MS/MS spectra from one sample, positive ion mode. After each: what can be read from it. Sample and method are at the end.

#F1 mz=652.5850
59.0611 2
195.0326 2
252.2732 3
264.2678 4
265.2604 3
339.2882 12 C21H39O3+
353.3072 19
355.3250 6
616.5949 5
616.6190 3
617.5490 100 C40H73O4+ (H2O + NH3 lost)
633.6233 2
634.6140 31
635.5573 2
Annotation: Likely formula C40H74O5 ([M+NH4]+, ion C40H78NO5+). Class: Glycerolipids. (p = 0.95). RT = 8.4 min

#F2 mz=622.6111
236.2366 20 C16H30N+
254.2483 3
264.2682 22 C18H34N+
282.2808 3
574.5908 2
586.5895 9 C40H76NO+ (2 H2O lost)
604.6006 100 C40H78NO2+ (H2O lost)
622.6099 21 C40H80NO3+ (precursor)
Annotation: Likely formula C40H79NO3 ([M+H]+, ion C40H80NO3+). Class: Sphingolipids. (p = 0.98). RT = 8.6 min

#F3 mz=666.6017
339.2884 14 C21H39O3+
341.3032 2
367.3200 14 C23H43O3+
631.5626 100 C41H75O4+ (H2O + NH3 lost)
648.6227 9
649.5866 2
666.6033 21 C41H80NO5+ (precursor)
Annotation: Likely formula C41H76O5 ([M+NH4]+, ion C41H80NO5+). Class: Glycerolipids. (p = 0.98). RT = 8.6 min

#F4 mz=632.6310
262.2563 2
263.2567 1
264.2593 1
266.2854 13 C18H36N+
268.2986 2 C18H38N+
284.2963 3 C18H38NO+
347.3329 1
366.3766 1
533.3527 1
614.6215 22 C42H80NO+ (H2O lost)
632.6311 100 C42H82NO2+ (precursor)
Annotation: The ion is C42H82NO2+. (p = 1.00). RT = 8.7 min

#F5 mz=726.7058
59.0626 8
369.3498 15 C27H45+
370.3546 2
453.3465 2
481.3641 2
495.4474 5
523.4709 5
543.4864 4
551.4927 3
619.6234 5
650.6519 4
658.6068 2
667.4661 6
668.6010 8
668.6398 3
685.4118 4
685.4413 2
691.5600 4
691.5905 3
709.5223 2
709.6125 5
726.6968 100
Annotation: Level 4: C49H92NO2+. RT = 8.8 min

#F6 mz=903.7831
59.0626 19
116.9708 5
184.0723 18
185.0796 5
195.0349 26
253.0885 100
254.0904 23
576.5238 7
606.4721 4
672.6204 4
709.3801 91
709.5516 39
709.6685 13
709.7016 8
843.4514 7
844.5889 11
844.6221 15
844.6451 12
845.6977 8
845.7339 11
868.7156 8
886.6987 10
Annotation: Unknown. RT = 9.0 min

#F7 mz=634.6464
266.2844 20 C18H36N+
268.2996 1 C18H38N+
284.2937 4 C18H38NO+
368.3894 7 C24H50NO+
616.6367 26 C42H82NO+ (H2O lost)
632.6268 1
634.6496 100 C42H84NO2+ (precursor)
Annotation: The ion is C42H84NO2+. (p = 1.00). RT = 9.1 min

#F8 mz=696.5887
149.1353 3
161.1356 2
203.1809 3
264.2752 3
278.2850 5 C19H36N+
293.2105 11 C18H29O3+
311.2207 12 C18H31O4+
369.3508 100 C27H45+
397.3365 3
409.3325 3
425.3478 4
451.3869 3
563.5016 3
581.5400 3
633.6332 13
651.6381 3
651.6652 3
661.5620 2
661.6005 3
678.6746 9
679.5677 5 C45H75O4+ (NH3 lost)
696.5928 69 C45H78NO4+ (precursor)
Annotation: Likely formula C45H74O4 ([M+NH4]+, ion C45H78NO4+). Class: Steroids and steroid derivatives. (p = 0.94). RT = 9.1 min

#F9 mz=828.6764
116.9668 2
184.0727 10 C5H15NO4P+
185.0725 1
195.0357 17
599.4960 1
623.5024 1
645.4749 1
645.5032 1
769.4727 2
770.5983 1
811.6302 1
828.6821 100 C48H95NO7P+ (precursor)
Annotation: [M+H]+ of PC O-40:2, C48H94NO7P (rule-based lipid annotation). RT = 9.1 min

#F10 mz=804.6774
184.0728 11 C5H15NO4P+
493.4149 1
495.4355 2
521.4507 2
545.4476 1
573.4862 6
575.5002 6
577.5123 2
601.5142 2
603.5466 2 C36H76O4P+
621.4902 5
745.4746 5
746.6241 1
787.6395 1
802.0836 1
804.6745 100 C46H95NO7P+ (precursor)
Annotation: Level 3: PC O-38:0 | C46H94NO7P | [M+H]+. RT = 9.2 min

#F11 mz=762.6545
184.0736 5
463.3770 7 C29H51O4+
465.3921 12 C29H53O4+
467.4077 8 C29H55O4+
489.3909 9 C31H53O4+
491.4080 6 C31H55O4+
493.4231 2 C31H57O4+
517.4233 6 C33H57O4+
519.4386 3 C33H59O4+
521.4536 1 C33H61O4+
545.4543 6 C35H61O4+
547.4698 6 C35H63O4+
549.4844 1 C35H65O4+
573.4849 7 C37H65O4+
575.5009 9 C37H67O4+
579.5236 1
601.5140 4 C39H69O4+
603.5312 4 C39H71O4+
680.6168 7 C42H82NO5+ (C5H6O lost)
727.6221 1 C47H83O5+ (H2O + NH3 lost)
745.6324 4 C47H85O6+ (NH3 lost)
762.6562 100 C47H88NO6+ (precursor)
Annotation: Level 4: C47H88NO6+. RT = 9.4 min

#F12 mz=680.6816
147.1162 2
161.1329 3
277.2156 10
295.2269 27
369.3522 100 C27H45+
495.2658 3
551.3224 2
607.3927 3
662.6810 8 C44H88NO2+ (H2O lost)
663.4519 10
663.5680 43
Annotation: The ion is C44H90NO3+. Class: Sphingolipids. (p = 0.98). RT = 9.5 min

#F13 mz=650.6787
264.2632 1
268.2982 5 C18H38N+
282.2707 1
282.2873 1
282.3152 12 C19H40N+
286.3120 1
296.3291 3 C20H42N+
300.3209 2
300.3331 1
314.3449 3
354.3668 2
368.3875 5 C24H50NO+
382.4069 3 C25H52NO+
632.6681 28 C43H86NO+ (H2O lost)
633.6089 1
650.6777 100 C43H88NO2+ (precursor)
Annotation: Likely formula C43H87NO2 ([M+H]+, ion C43H88NO2+). Class: Sphingolipids. (p = 0.93). RT = 9.5 min.
Candidates for C43H87NO2 [M+H]+, with the chance of each: CCCCCCCCCCCCCCCCCCCCCCCC(=O)NC(CC)C(O)CCCCCCCCCCCCCCC (in silico) 8%; CCCCCCCCCCCCCCCCCCCCCCCC(=O)NC(C)C(O)CCCCCCCCCCCCCCCC (in silico) 7%; none of these 85%

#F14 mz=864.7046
293.2243 1 C22H29+
519.4385 10 C33H59O4+
543.4357 1
545.4562 3 C35H61O4+
551.5031 5 C35H67O4+
565.4821 12 C35H65O5+
567.4399 3 C37H59O4+
569.4497 1
573.4850 1 C37H65O4+
577.5173 10 C37H69O4+
591.4980 17 C37H67O5+
593.4515 1 C39H61O4+
597.4819 2
599.4842 1
599.5095 1
619.4691 1 C41H63O4+
621.4880 1 C41H65O4+
647.5032 2 C43H67O4+
806.5669 2
847.6886 5
847.7308 2
864.7168 100 C55H94NO6+ (precursor)
Annotation: Level 3: TG 52:8 | C55H90O6 | [M+NH4]+. RT = 9.6 min

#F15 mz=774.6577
161.1324 3 C12H17+
184.0715 3
501.3917 30 C32H53O4+
551.5002 57 C35H67O4+
774.6556 100 C48H88NO6+ (precursor)
Annotation: Likely formula C48H84O6 ([M+NH4]+, ion C48H88NO6+). Class: Glycerolipids. (p = 0.95). RT = 9.7 min.
Candidates for C48H84O6 [M+NH4]+, with the chance of each: CCCCCCCCCCCCCCCC(=O)OCC(COC(=O)CCCCCCCCCCCCCCC)OC(=O)C(C)c1ccc(CC(C)C)cc1 30%; CCCCCCCCCCCCCCCC(=O)OCC(COC(=O)C(C)c1ccc(CC(C)C)cc1)OC(=O)CCCCCCCCCCCCCCC (in silico) 5%; none of these 65%

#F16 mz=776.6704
264.2658 5
477.3949 2
479.4070 9 C30H55O4+
501.3808 2
502.3989 4
502.4898 4
503.4079 18 C32H55O4+
505.4112 1
505.4336 2
519.4415 1
520.5134 2
521.4517 3
531.4277 2
533.4573 1
535.4559 1
547.4749 4 C35H63O4+
552.5023 6 C34H66NO4+
553.5081 10
575.5000 46 C37H67O4+
758.7302 22
759.6485 4 C48H87O6+ (NH3 lost)
776.6695 100 C48H90NO6+ (precursor)
Annotation: The ion is C48H90NO6+. Class: Glycerolipids. (p = 0.99). RT = 9.7 min

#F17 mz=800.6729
161.1324 4 C12H17+
501.3902 18 C30H54NaO4+
527.4095 27 C32H56NaO4+
577.5172 78
800.6725 100 C48H91NNaO6+ (precursor)
Annotation: The ion is C48H91NNaO6+. Another ion of the same compound would help confirm this. (p = 0.93). RT = 9.7 min

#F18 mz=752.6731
349.2845 1
453.3916 18 C28H53O4+
465.3910 3 C29H53O4+
467.4051 6
479.4070 19 C30H55O4+
481.4265 14 C30H57O4+
493.4256 11 C31H57O4+
495.4435 5 C31H59O4+
507.4398 11 C32H59O4+
509.4539 5 C32H61O4+
521.4485 4
523.4786 2
535.4677 11 C34H63O4+
537.4875 5 C34H65O4+
549.4766 2
549.4949 3
551.5004 2 C35H67O4+
563.4991 10 C36H67O4+
577.5092 9
591.5388 2 C38H71O4+
605.5285 2
752.6727 100 C46H90NO6+ (precursor)
Annotation: The ion is C46H90NO6+. Class: Glycerolipids. (p = 1.00). RT = 9.7 min

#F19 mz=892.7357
261.2208 1 C18H29O+
335.2581 1
337.2741 1 C21H37O3+
545.4534 1
571.4678 2 C37H63O4+
573.4847 2 C37H65O4+
575.5024 1
577.5155 3 C37H69O4+
593.4512 1
593.5075 2
595.4696 15 C39H63O4+
597.4848 24 C39H65O4+
599.5013 7 C39H67O4+
619.5264 4 C39H71O5+
621.4845 1 C41H65O4+
647.4957 1
857.6937 1
875.7048 13
892.7330 100 C57H98NO6+ (precursor)
Annotation: The ion is C57H98NO6+. Class: Glycerolipids. (p = 1.00). RT = 9.7 min

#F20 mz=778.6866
479.4066 6 C30H55O4+
481.4234 17 C30H57O4+
491.3387 2
493.4239 4 C31H57O4+
505.4231 9 C32H57O4+
507.4367 9 C32H59O4+
509.4572 2 C32H61O4+
519.4382 13 C33H59O4+
521.4545 5 C33H61O4+
522.5239 6 C34H68NO2+
533.4524 6 C34H61O4+
535.4737 5 C34H63O4+
540.5303 2
547.4684 4 C35H63O4+
561.4855 12 C36H65O4+
563.4977 3
575.4977 7
577.5205 4 C37H69O4+
589.5115 3
743.6133 9
761.6449 4
778.6877 100 C48H92NO6+ (precursor)
Annotation: The ion is C48H92NO6+. Class: Glycerolipids. (p = 1.00). RT = 9.8 min

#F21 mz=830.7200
261.2191 1 C18H29O+
531.4453 2
533.4532 13 C34H61O4+
535.4680 14 C34H63O4+
545.4535 3 C35H61O4+
547.4700 2 C35H63O4+
549.4851 2 C35H65O4+
550.5512 2 C36H72NO2+
557.4536 2 C36H61O4+
559.4700 11 C36H63O4+
561.4822 3
571.4702 8 C37H63O4+
573.4853 10 C37H65O4+
575.5016 2 C37H67O4+
585.4824 4
587.5001 2 C38H67O4+
599.4992 4 C39H67O4+
601.5199 3 C39H69O4+
795.6771 2
812.7783 1
813.6872 9
830.7176 100 C52H96NO6+ (precursor)
Annotation: The ion is C52H96NO6+. Class: Glycerolipids. (p = 0.99). RT = 9.9 min

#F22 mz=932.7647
203.1802 1 C15H23+
264.2694 1 C18H34N+
293.2244 1 C22H29+
311.2361 1 C22H31O+
585.4831 1 C38H65O4+
587.5016 13 C38H67O4+
611.5001 3 C40H67O4+
612.6003 1
613.5206 2 C40H69O4+
623.4933 1
628.6029 2 C42H78NO2+
635.4967 2
637.5097 1
645.4813 1
647.5076 3 C43H67O4+
659.4966 1
850.6866 3 C54H92NO6+ (C6H10 lost)
897.7253 1
914.8273 11
915.7380 3 C60H99O6+ (NH3 lost)
915.7739 1
932.7637 100 C60H102NO6+ (precursor)
Annotation: The ion is C60H102NO6+. (p = 0.91). RT = 10.1 min

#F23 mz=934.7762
264.2688 1 C18H34N+
311.2363 1
339.2906 1 C21H39O3+
575.5037 1 C37H67O4+
587.5039 3 C38H67O4+
589.5176 18 C38H69O4+
601.5141 2 C39H69O4+
606.6148 1 C40H80NO2+
612.6032 2
613.5162 1 C40H69O4+
615.5375 1
625.5125 1
635.5026 3 C42H67O4+
637.5204 3 C42H69O4+
639.5310 1 C42H71O4+
647.5013 3 C43H67O4+
649.5094 3
661.5192 1
852.7139 8 C54H94NO6+ (C6H10 lost)
916.8485 11
917.7513 5
934.7814 100 C60H104NO6+ (precursor)
Annotation: The ion is C60H104NO6+. Class: Glycerolipids. (p = 0.99). RT = 10.2 min

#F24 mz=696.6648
163.1482 3
369.3506 12 C27H45+
397.3820 100 C29H49+
678.6508 4
696.6587 13 C47H86NO2+ (precursor)
Annotation: The ion is C47H86NO2+. Class: Steroids and steroid derivatives. (p = 1.00). RT = 11.3 min

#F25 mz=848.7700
184.0706 1
195.0352 4
196.0426 1
549.4834 24 C35H65O4+
551.5037 10 C35H67O4+
551.5536 2
575.5002 29 C37H67O4+
576.4954 1 C36H66NO4+
577.5104 15
603.5309 6 C39H71O4+
603.5605 1
789.4626 1
789.6054 1
831.8209 2
846.0341 1
848.7639 100 C53H102NO6+ (precursor)
Annotation: The ion is C53H102NO6+. Class: Glycerolipids. (p = 1.00). RT = 11.4 min

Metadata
Sample origin: Homo sapiens
Study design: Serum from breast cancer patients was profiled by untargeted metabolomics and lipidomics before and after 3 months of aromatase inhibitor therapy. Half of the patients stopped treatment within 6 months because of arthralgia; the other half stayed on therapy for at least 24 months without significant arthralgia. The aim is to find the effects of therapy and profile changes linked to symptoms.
Sample: treatment: aromatase inhibitor therapy; time: 3 months; method: positive mode; material: serum; clinical group: stopped therapy within 6 months due to arthralgia
Title: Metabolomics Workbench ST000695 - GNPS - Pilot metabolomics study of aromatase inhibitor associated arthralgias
